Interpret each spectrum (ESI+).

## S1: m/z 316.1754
(91.887, 6)
(93.071, 4) C7H9+
(95.086, 5) C7H11+
(99.045, 54) C5H7O2+
(111.081, 11) C7H11O+
(123.081, 13) C8H11O+
(125.060, 6) C7H9O2+
(127.076, 5) C7H11O2+
(137.096, 9) C9H13O+
(141.091, 5) C8H13O2+
(149.060, 8) C9H9O2+
(155.107, 5) C9H15O2+
(165.091, 23) C10H13O2+
(183.102, 100) C10H15O3+
(184.105, 14)
(191.066, 12)
(197.985, 4)
(201.113, 5) C10H17O4+
(281.138, 6)
(281.176, 7)
(283.154, 25)
C15H26NO6+; most likely C15H22O6 as [M+NH4]+. No structure assigned. Estimated probability 0.94. Retention 181 s.

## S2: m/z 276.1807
(97.065, 37) C6H9O+
(99.045, 31) C5H7O2+
(101.060, 83) C5H9O2+
(107.086, 18) C8H11+
(111.081, 25) C7H11O+
(115.076, 23) C6H11O2+
(127.076, 23) C7H11O2+
(139.075, 19) C8H11O2+
(177.127, 18) C12H17O+
(187.112, 18) C13H15O+
(195.102, 18) C11H15O3+
(205.122, 60) C13H17O2+
(207.138, 23)
(223.096, 21)
(223.133, 90) C13H19O3+
(225.148, 22)
(241.107, 32)
(241.143, 100) C13H21O4+
(242.147, 20)
(243.160, 21)
(259.118, 18)
(259.154, 39) C13H23O5+
Ion formula C13H26NO5+; adduct and structure open. Estimated probability 1.00. Retention 142 s.

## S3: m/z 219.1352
(56.050, 15) C3H6N+
(95.061, 19) C5H7N2+
(97.077, 21) C5H9N2+
(109.076, 17) C6H9N2+
(110.072, 47) C5H8N3+
(111.092, 31) C6H11N2+
(112.087, 49) C5H10N3+
(122.072, 21) C6H8N3+
(136.087, 58) C7H10N3+
(137.082, 78) C6H9N4+
(138.103, 28) C7H12N3+
(149.082, 15) C7H9N4+
(151.098, 18) C7H11N4+
(161.082, 40) C8H9N4+
(163.098, 15) C8H11N4+
(175.098, 19) C9H11N4+
(177.114, 51)
(178.109, 100) C8H12N5+
(179.093, 95)
(202.109, 44) C10H12N5+
(203.129, 20)
(219.135, 50) C10H15N6+ (precursor)
Ion formula C10H15N6+; adduct and structure open. Estimated probability 0.97. Retention 463 s.

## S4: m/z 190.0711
(61.040, 18)
(72.081, 13) C4H10N+
(76.022, 7)
(76.040, 13) C2H6NO2+
(84.045, 40) C4H6NO+
(84.081, 6) C5H10N+
(87.045, 5) C4H7O2+
(88.022, 96)
(102.055, 14) C4H8NO2+
(103.022, 16)
(112.076, 6) C6H10NO+
(126.092, 10)
(130.050, 100) C5H8NO3+
(131.053, 8)
(144.102, 18)
(146.027, 4)
(148.060, 10) C5H10NO4+
(174.022, 9)
C7H12NO5+; most likely C7H11NO5 as [M+H]+. No structure assigned. Estimated probability 0.96. Retention 19 s.
Chance of each structure for C7H11NO5 [M+H]+: 0.37 N-acetyl-dl-glutamic acid, CC(=O)NC(CCC(=O)O)C(=O)O; 0.63 not listed

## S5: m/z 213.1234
(69.071, 10) C5H9+
(83.022, 33)
(83.086, 9) C6H11+
(84.960, 12)
(88.076, 55) C4H10NO+
(93.070, 28) C7H9+
(107.086, 17) C8H11+
(109.065, 10) C7H9O+
(125.096, 9) C8H13O+
(135.081, 24) C9H11O+
(141.000, 9)
(149.961, 28)
(152.107, 59) C9H14NO+
(153.091, 10) C9H13O2+
(154.941, 16)
(169.097, 8) C8H13N2O2+
(169.931, 9)
(170.118, 100) C9H16NO2+
(172.952, 13)
(172.977, 10)
(191.983, 9)
(195.102, 13)
Ion formula C10H17N2O3+; adduct and structure open. Estimated probability 0.97. Retention 81 s.
Chance of each structure for C10H16N2O3 [M+H]+: 0.25 Butobarbital, CCCCC1(CC)C(=O)NC(=O)NC1=O; 0.05 CC=CC1COC2(CO)NC(=O)NCC12 (in silico); 0.04 5-hexyl-1,3-diazinane-2,4,6-trione, CCCCCCC1C(=O)NC(=O)NC1=O; 0.66 not listed

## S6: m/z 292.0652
(91.055, 13) C7H7+
(129.070, 37) C10H9+
(158.976, 100) C7H5Cl2+
(159.980, 4)
(160.973, 43)
(275.039, 48) C16H13Cl2+
(275.200, 5)
(276.042, 8)
(277.036, 29)
Ion formula C16H16Cl2N+; adduct and structure open. Class: Tetralins. Estimated probability 0.99. Retention 230 s.

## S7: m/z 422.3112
(67.055, 12) C5H7+
(81.070, 19) C6H9+
(85.102, 20) C6H13+
(95.086, 16) C7H11+
(97.102, 13) C7H13+
(113.097, 20) C7H13O+
(121.102, 16) C9H13+
(125.096, 21) C8H13O+
(139.112, 14) C9H15O+
(165.128, 19) C11H17O+
(185.117, 12) C10H17O3+
(189.112, 18) C9H17O4+
(241.143, 14)
(277.216, 100) C18H29O2+
(278.219, 25)
(295.227, 47) C18H31O3+
(296.230, 11)
(369.264, 37) C21H37O5+
(370.267, 14)
(387.239, 13)
(387.274, 42) C21H39O6+
(388.278, 12)
C21H44NO7+; most likely C21H40O7 as [M+NH4]+. No structure assigned. Class: Fatty Acyls. Estimated probability 0.93. Retention 234 s.

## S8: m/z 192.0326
(58.066, 5) C3H8N+
(58.996, 7) C2H3S+
(86.006, 41) C3H4NS+
(86.991, 11) C3H3OS+
(87.045, 22) C4H7O2+
(88.040, 10) C3H6NO2+
(105.001, 5) C3H5O2S+
(107.960, 6)
(118.032, 13) C4H8NOS+
(119.049, 10)
(128.019, 23)
(132.011, 93) C4H6NO2S+
(133.065, 5)
(135.044, 7)
(141.970, 7)
(146.027, 100) C5H8NO2S+
(147.030, 9)
(151.950, 5)
(170.914, 13)
(170.973, 15)
(188.925, 19)
(192.032, 10) C6H10NO4S+ (precursor)
C6H10NO4S+; most likely C6H9NO4S as [M+H]+. No structure assigned. Class: Carboxylic acids and derivatives. Estimated probability 0.93. Retention 41 s.
Chance of each structure for C6H9NO4S [M+H]+: 0.30 2-(carboxymethyl)-1,3-thiazolidine-4-carboxylic acid, O=C(O)CC1NC(C(=O)O)CS1; 0.26 2-methoxycarbonyl-1,3-thiazolidine-4-carboxylic acid, COC(=O)C1NC(C(=O)O)CS1; 0.44 not listed

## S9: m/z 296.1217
(70.066, 6) C4H8N+
(93.070, 1) C7H9+
(95.086, 2) C7H11+
(99.045, 2)
(109.065, 2)
(123.081, 1)
(173.133, 1)
(210.037, 14) C13H8NS+ (*C1=Nc2ccccc2Sc2ccccc21)
(211.041, 2)
(221.107, 6) C15H13N2+
(227.064, 6) C13H11N2S+
(236.162, 4)
(253.079, 25) C15H13N2S+
(254.083, 4)
(255.058, 1)
(279.095, 3) C17H15N2S+
(296.122, 100) C17H18N3S+ (precursor)
[M+H]+ of C17H17N3S: c1ccc2c(c1)N=C(N1CCNCC1)c1ccccc1S2. Class: Benzothiazepines. Estimated probability 0.92. Retention 183 s.
Chance of each structure for C17H17N3S [M+H]+: 0.92 c1ccc2c(c1)N=C(N1CCNCC1)c1ccccc1S2; 0.08 not listed

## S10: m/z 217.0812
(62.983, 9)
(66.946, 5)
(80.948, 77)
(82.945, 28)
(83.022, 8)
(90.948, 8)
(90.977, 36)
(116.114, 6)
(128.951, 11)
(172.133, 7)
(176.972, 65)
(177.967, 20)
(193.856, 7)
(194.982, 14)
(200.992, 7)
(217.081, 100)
Unknown. Retention 218 s.

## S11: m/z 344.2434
(60.082, 11) C3H10N+
(69.071, 5) C5H9+
(81.071, 6) C6H9+
(85.029, 100) C4H5O2+
(90.977, 15)
(93.070, 5) C7H9+
(95.086, 10) C7H11+
(109.101, 5) C8H13+
(133.101, 4) C10H13+
(147.117, 6) C11H15+
(209.026, 4)
(245.190, 5) C17H25O+
(273.185, 7) C18H25O2+
(285.206, 8) C16H29O4+
(291.195, 22) C18H27O3+
(309.205, 13)
CAR 11:1;O, C18H33NO5, [M+H]+; acylcarnitine by its class-specific fragments. Retention 266 s.

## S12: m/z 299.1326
(59.024, 4)
(70.066, 32) C4H8N+
(84.103, 4)
(89.060, 9)
(139.984, 5)
(141.102, 9)
(164.921, 10)
(164.930, 13)
(169.097, 6)
(194.909, 6)
(213.049, 14) C12H9N2S+
(230.074, 14) C12H12N3S+
(256.090, 17) C14H14N3S+
(276.932, 6)
(299.132, 100) C16H19N4S+ (precursor)
C16H19N4S+; most likely C16H18N4S as [M+H]+. No structure assigned. Estimated probability 0.94. Retention 99 s.
Chance of each structure for C16H18N4S [M+H]+: 0.36 4'-N-desmethylolanzapine, Cc1cc2c(s1)Nc1ccccc1N=C2N1CCNCC1; 0.07 Cc1cc2c(s1)=Nc1ccccc1NC=2N1CCNCC1 (in silico); 0.57 not listed

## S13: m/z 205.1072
(79.055, 9) C6H7+
(81.071, 14) C6H9+
(84.960, 14)
(90.948, 20)
(90.977, 5)
(95.086, 22) C7H11+
(98.987, 7)
(105.070, 6) C8H9+
(116.053, 11)
(116.998, 6)
(123.081, 100) C8H11O+
(124.084, 13)
(128.951, 18)
(135.945, 6)
(141.091, 18) C8H13O2+
(144.992, 12)
(151.075, 60) C9H11O2+
(163.003, 21)
(163.940, 12)
(169.086, 28) C9H13O3+
(177.967, 12)
(187.097, 31) C9H15O4+
C9H17O5+; most likely C9H16O5 as [M+H]+. No structure assigned. Estimated probability 0.98. Retention 102 s.
Chance of each structure for C9H16O5 [M+H]+: 0.11 4-hydroxynonanedioic acid, O=C(O)CCCCC(O)CCC(=O)O; 0.89 not listed

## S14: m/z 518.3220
(57.071, 4) C4H9+
(68.023, 4)
(71.086, 5) C5H11+
(86.097, 42) C5H12N+
(90.977, 6)
(91.886, 8)
(91.889, 10)
(95.086, 7) C7H11+
(104.107, 79) C5H14NO+
(105.905, 5)
(112.143, 5)
(146.982, 77) C2H5NaO4P+
(163.075, 7) C10H11O2+
(184.073, 100)
(193.873, 6)
(272.866, 5)
(313.273, 25)
(314.277, 9)
(434.198, 5)
(459.249, 12) C21H41NaO7P+
(493.571, 5)
(518.322, 8) C24H50NNaO7P+ (precursor)
Ion formula C24H50NNaO7P+; adduct and structure open. Class: Glycerophospholipids. Estimated probability 1.00. Retention 311 s.

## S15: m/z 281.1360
(71.050, 2) C4H7O+
(81.070, 2) C6H9+
(85.066, 2) C5H9O+
(90.977, 6)
(95.050, 2) C6H7O+
(95.086, 2) C7H11+
(99.044, 5) C5H7O2+
(107.086, 3) C8H11+
(111.081, 2) C7H11O+
(121.101, 2) C9H13+
(139.037, 13) C5H8NaO3+
(139.075, 2) C8H11O2+
(165.088, 12) C8H14NaO2+
(166.092, 2)
(205.123, 2) C13H17O2+
(207.102, 2) C12H15O3+
(229.122, 2)
(239.136, 2)
(245.138, 2)
(247.133, 2)
(265.143, 5)
(281.136, 100) C13H22NaO5+ (precursor)
Ion formula C13H22NaO5+; adduct and structure open. This ion alone may not settle the call. Estimated probability 0.93. Retention 163 s.

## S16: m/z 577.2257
(59.050, 22) C3H7O+
(81.034, 4) C5H5O+
(87.045, 5) C4H7O2+
(89.060, 20) C4H9O2+
(91.887, 7)
(103.076, 20) C5H11O2+
(114.880, 5)
(133.086, 12) C6H13O3+
(177.113, 5) C8H17O4+
(177.873, 5)
(189.053, 12) C9H10NaO3+
(243.084, 18) C9H16NaO6+
(406.892, 4)
(555.411, 4)
(577.226, 100) C27H38NaO12+ (precursor)
C27H38NaO12+; most likely C27H38O12 as [M+Na]+. No structure assigned. This ion alone may not settle the call. Estimated probability 0.91. Retention 174 s.

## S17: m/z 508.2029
(85.029, 27) C4H5O2+
(97.029, 7) C5H5O2+
(99.045, 6) C5H7O2+
(103.039, 30) C4H7O3+
(109.029, 8) C6H5O2+
(127.039, 40) C6H7O3+
(145.050, 33) C6H9O4+
(153.055, 19) C8H9O3+
(163.060, 7) C6H11O5+
(167.070, 5) C9H11O3+
(169.050, 5) C8H9O4+
(185.081, 100) C9H13O4+
(186.084, 12)
(187.060, 5) C8H11O5+
(209.081, 11) C11H13O4+
(227.091, 12) C11H15O5+
(247.081, 8) C10H15O7+
(251.091, 13) C13H15O5+
(275.091, 12) C15H15O5+
(293.102, 14)
C21H34NO13+; most likely C21H30O13 as [M+NH4]+. No structure assigned. Class: Saccharolipids. Estimated probability 0.99. Retention 164 s.
Chance of each structure for C21H30O13 [M+NH4]+: 0.22 COc1cc(OC2OC(COC(=O)CC(C)(O)CC(=O)O)C(O)C(O)C2O)cc(OC)c1OC (in silico); 0.78 not listed

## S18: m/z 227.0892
(81.070, 4) C6H9+
(83.022, 5)
(84.960, 6)
(90.977, 23)
(95.086, 4) C7H11+
(105.070, 8) C8H9+
(105.935, 5)
(128.951, 14)
(163.003, 10)
(163.940, 24)
(167.070, 100) C9H11O3+
(181.951, 7)
(186.956, 9)
(200.014, 5)
(227.089, 21) C9H16NaO5+ (precursor)
C9H16NaO5+; most likely C9H16O5 as [M+Na]+. No structure assigned. This ion alone may not settle the call. Estimated probability 0.92. Retention 104 s.

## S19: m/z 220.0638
(56.050, 5) C3H6N+
(86.990, 6) C3H3OS+
(88.022, 7) C3H6NS+
(88.076, 12) C4H10NO+
(89.964, 8) CNO2S+
(90.977, 21)
(114.037, 12) C5H8NS+
(116.071, 7) C5H10NO2+
(116.975, 5)
(131.986, 5)
(132.970, 17)
(143.070, 6) C7H11O3+
(149.996, 7)
(160.043, 59) C6H10NO2S+
(160.965, 9)
(161.046, 7)
(172.952, 6)
(174.058, 100) C7H12NO2S+
(174.991, 5)
(175.062, 6)
(177.967, 6)
(220.064, 29) C8H14NO4S+ (precursor)
C8H14NO4S+; most likely C8H13NO4S as [M+H]+. No structure assigned. Class: Carboxylic acids and derivatives. Estimated probability 0.96. Retention 82 s.
Chance of each structure for C8H13NO4S [M+H]+: 0.16 COC(=O)C(C)N1CSCC1C(=O)O (in silico); 0.84 not listed

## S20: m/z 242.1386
(71.050, 64) C4H7O+
(73.065, 92) C4H9O+
(81.071, 34) C6H9+
(85.065, 23) C5H9O+
(93.070, 55) C7H9+
(95.086, 23) C7H11+
(97.065, 69) C6H9O+
(99.081, 89) C6H11O+
(105.070, 21) C8H9+
(107.086, 23) C8H11+
(111.081, 19) C7H11O+
(121.101, 20) C9H13+
(137.133, 27) C10H17+
(147.117, 33) C11H15+
(161.096, 18) C11H13O+
(165.127, 51) C11H17O+
(179.107, 21) C11H15O2+
(183.138, 99) C11H19O2+
(189.091, 63) C12H13O2+
(207.102, 50) C12H15O3+
(225.112, 100) C12H17O4+
(226.115, 20)
C12H20NO4+; most likely C12H16O4 as [M+NH4]+. No structure assigned. Estimated probability 0.94. Retention 182 s.

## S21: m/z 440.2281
(90.977, 7)
(103.931, 5)
(105.951, 5)
(109.065, 5) C7H9O+
(133.065, 7) C9H9O+
(161.060, 6) C10H9O2+
(163.075, 17) C10H11O2+
(167.070, 100) C9H11O3+
(168.074, 13)
(193.086, 23) C11H13O3+
(200.030, 6)
(232.989, 6)
(257.213, 6) C15H29O3+
(294.252, 7)
C22H34NO8+; most likely C22H30O8 as [M+NH4]+. No structure assigned. Estimated probability 0.96. Retention 181 s.
Chance of each structure for C22H30O8 [M+NH4]+: 0.34 5,5'-Dimethoxysecoisolariciresinol, COc1cc(CC(CO)C(CO)Cc2cc(OC)c(O)c(OC)c2)cc(OC)c1O; 0.05 COc1cc(CC(O)C(O)CC(O)CCc2cc(OC)c(O)c(OC)c2)ccc1O; 0.61 not listed

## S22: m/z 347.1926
(70.066, 7) C4H8N+
(86.097, 100) C5H12N+
(130.050, 14) C5H8NO3+
(132.077, 10) C4H10N3O2+
(136.062, 65)
(148.060, 15) C5H10NO4+
(173.129, 25) C8H17N2O2+
(183.113, 14) C9H15N2O2+
(187.144, 8) C9H19N2O2+
(199.071, 7) C8H11N2O4+
(201.123, 10) C9H17N2O3+
(216.088, 18) C9H14NO5+
(216.098, 8) C8H14N3O4+
(217.082, 21) C8H13N2O5+
(228.135, 9) C10H18N3O3+
(229.118, 7) C10H17N2O4+
(234.108, 8)
(235.093, 11) C8H15N2O6+
(250.880, 19)
(268.891, 24)
(303.108, 6)
(329.181, 6)
C14H27N4O6+; most likely C14H26N4O6 as [M+H]+. No structure assigned. Estimated probability 0.95. Retention 28 s.
Chance of each structure for C14H26N4O6 [M+H]+: 0.10 Leu-Asn-Thr, CC(C)CC(N)C(=O)NC(CC(N)=O)C(=O)NC(C(=O)O)C(C)O; 0.90 not listed

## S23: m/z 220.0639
(56.050, 4) C3H6N+
(88.076, 10) C4H10NO+
(89.964, 9) CNO2S+
(90.977, 14)
(102.092, 4) C5H12NO+
(114.038, 14) C5H8NS+
(116.071, 5) C5H10NO2+
(131.986, 11)
(132.970, 11)
(146.063, 7) C6H12NOS+
(149.996, 4)
(160.043, 58) C6H10NO2S+
(160.964, 10)
(174.058, 100) C7H12NO2S+
(174.992, 6)
(175.062, 9)
(177.967, 8)
(184.105, 8)
(220.064, 27) C8H14NO4S+ (precursor)
C8H14NO4S+; most likely C8H13NO4S as [M+H]+. No structure assigned. Estimated probability 0.95. Retention 109 s.
Chance of each structure for C8H13NO4S [M+H]+: 0.16 COC(=O)C(C)N1CSCC1C(=O)O (in silico); 0.84 not listed

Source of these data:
Study organism: Homo sapiens
Mass spectrometer: Q Exactive
Study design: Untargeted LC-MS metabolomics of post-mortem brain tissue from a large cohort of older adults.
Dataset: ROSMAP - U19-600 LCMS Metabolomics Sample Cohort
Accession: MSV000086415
